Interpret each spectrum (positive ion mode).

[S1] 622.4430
124.9976 6
184.0726 100 C5H15NO4P+
185.0769 6
622.4453 31 precursor
Annotation: phosphatidylcholine; PC 24:0; C32H64NO8P; [M+H]+. RT 10.4 min.

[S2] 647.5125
124.9985 6
184.0728 100 C5H15NO4P+
185.0759 6
647.5187 13
Annotation: Lipid: SM 30:1;O2 (C35H71N2O6P, [M+H]+). RT 10.4 min.

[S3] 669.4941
86.0957 8 C5H12N+
146.9818 15 C2H5NaO4P+
446.4420 3
486.4281 46
487.4310 13
488.4362 4
610.4189 22 C32H62NNaO6P+ loss of C3H9N
611.4254 10
612.4387 3
669.4944 100 precursor
Annotation: C35H71N2NaO6P+; most likely C35H71N2O6P as [M+Na]+. No structure assigned. Likely class: Sphingolipids. Estimated probability 0.94. RT 10.5 min.

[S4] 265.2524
81.0693 13 C6H9+ loss of C12H24O
83.0858 16 C6H11+ loss of C12H22O
95.0848 18 C7H11+ loss of C11H22O
107.0854 11 C8H11+ loss of C10H22O
111.1165 14 C8H15+ loss of C10H18O
121.1027 14
123.1172 8 C9H15+ loss of C9H18O
135.1160 12 C10H15+ loss of C8H18O
247.2407 34 C18H31+ loss of H2O
265.2524 100 precursor
Annotation: The ion is C18H33O+. Estimated probability 1.00. RT 10.7 min.

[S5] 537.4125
104.1058 1
221.1509 2 C12H22NaO2+
255.1556 2 C12H24NaO4+
282.2777 1
339.2495 15 C18H36NaO4+ loss of C12H22O2
340.2538 4
355.0746 1
372.1080 1
535.3967 10
537.4135 100 precursor
Annotation: C30H58NaO6+; most likely C30H58O6 as [M+Na]+. No structure assigned. Estimated probability 0.91. RT 10.7 min.

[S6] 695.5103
86.0946 5
146.9818 27 C2H5NaO4P+
184.0722 11
472.4521 4
512.4432 56
513.4464 19
514.4540 3
636.4385 22
637.4425 8
695.5107 100 precursor
Annotation: C37H73N2NaO6P+; most likely C37H73N2O6P as [M+Na]+. No structure assigned. Likely class: Sphingolipids. Estimated probability 0.96. RT 10.7 min.

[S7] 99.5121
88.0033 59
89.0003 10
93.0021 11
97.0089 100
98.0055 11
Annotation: Unassigned. RT 10.8 min.

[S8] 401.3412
97.0642 6 C6H9O+
109.1004 6 C8H13+
149.0977 5
159.1149 5
177.1279 16 C12H17O+
184.0724 8
365.3158 5
383.3310 29 C27H43O+ loss of H2O
384.3307 8
401.3424 100 precursor
Annotation: The ion is C27H45O2+. Likely class: Steroids and steroid derivatives. Estimated probability 1.00. RT 11.1 min.
Ranked candidates for C27H44O2 [M+H]+: alfacalcidol, C=C1C(=CC=C2CCCC3(C)C2CCC3C(C)CCCC(C)C)CC(O)CC1O: 25%; 7-alpha-hydroxy-4-cholesten-3-one, CC(C)CCCC(C)C1CCC2C3C(O)CC4=CC(=O)CCC4(C)C3CCC12C: 8%; 7-Dehydrocholesterol 5,6-oxide, CC(C)CCCC(C)C1CCC2C3=CC4OC45CC(O)CCC5(C)C3CCC21C: 7%; 7alpha-Hydroxy-4-cholesten-3-one, CC(C)CCCC(C)C1CCC2C3C(O)C=C4CC(=O)CCC4(C)C3CCC12C: 4%; none of these: 56%

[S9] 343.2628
93.0688 18 C7H9+
95.0852 18 C7H11+
109.1009 17 C8H13+
121.0988 18
131.0858 23 C10H11+
133.1014 21 C10H13+
221.1526 13 C14H21O2+ loss of C9H14
269.2249 14 C20H29+ loss of C3H6O2
293.2281 13
343.2640 100 precursor
Annotation: The ion is C23H35O2+. Estimated probability 1.00. RT 11.2 min.

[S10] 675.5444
124.9992 6 C2H6O4P+
146.9823 4
184.0728 100 C5H15NO4P+
185.0758 5
672.4551 11
673.4593 5
675.5422 19 precursor
Annotation: C37H76N2O6P+; most likely C37H75N2O6P as [M+H]+. No structure assigned. Estimated probability 0.94. RT 11.4 min.

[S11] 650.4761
124.9983 5
184.0729 100 C5H15NO4P+
185.0763 5
650.4752 26 precursor
Annotation: Fragments are those of a phosphatidylcholine. Mass fits PC 26:0, C34H68NO8P, as [M+H]+. RT 11.4 min.

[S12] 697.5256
86.0962 11 C5H12N+
146.9816 19 C2H5NaO4P+
184.0733 10
474.4690 3
514.4585 47
515.4633 13
516.4637 4
638.4546 19
639.4554 13
697.5259 100 precursor
Annotation: [M+Na]+ of SM 32:1;O2, C37H75N2O6P. Estimated probability 0.94. RT 11.5 min.

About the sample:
Source: Homo sapiens
Acquired on: maXis 4G
Study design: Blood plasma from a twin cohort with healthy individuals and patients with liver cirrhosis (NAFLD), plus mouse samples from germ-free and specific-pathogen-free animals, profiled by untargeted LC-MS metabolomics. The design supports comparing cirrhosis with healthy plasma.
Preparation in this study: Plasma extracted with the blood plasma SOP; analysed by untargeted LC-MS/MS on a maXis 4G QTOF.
Material: blood plasma
Clinical group: healthy
Project: Nobel twin study blood plasma
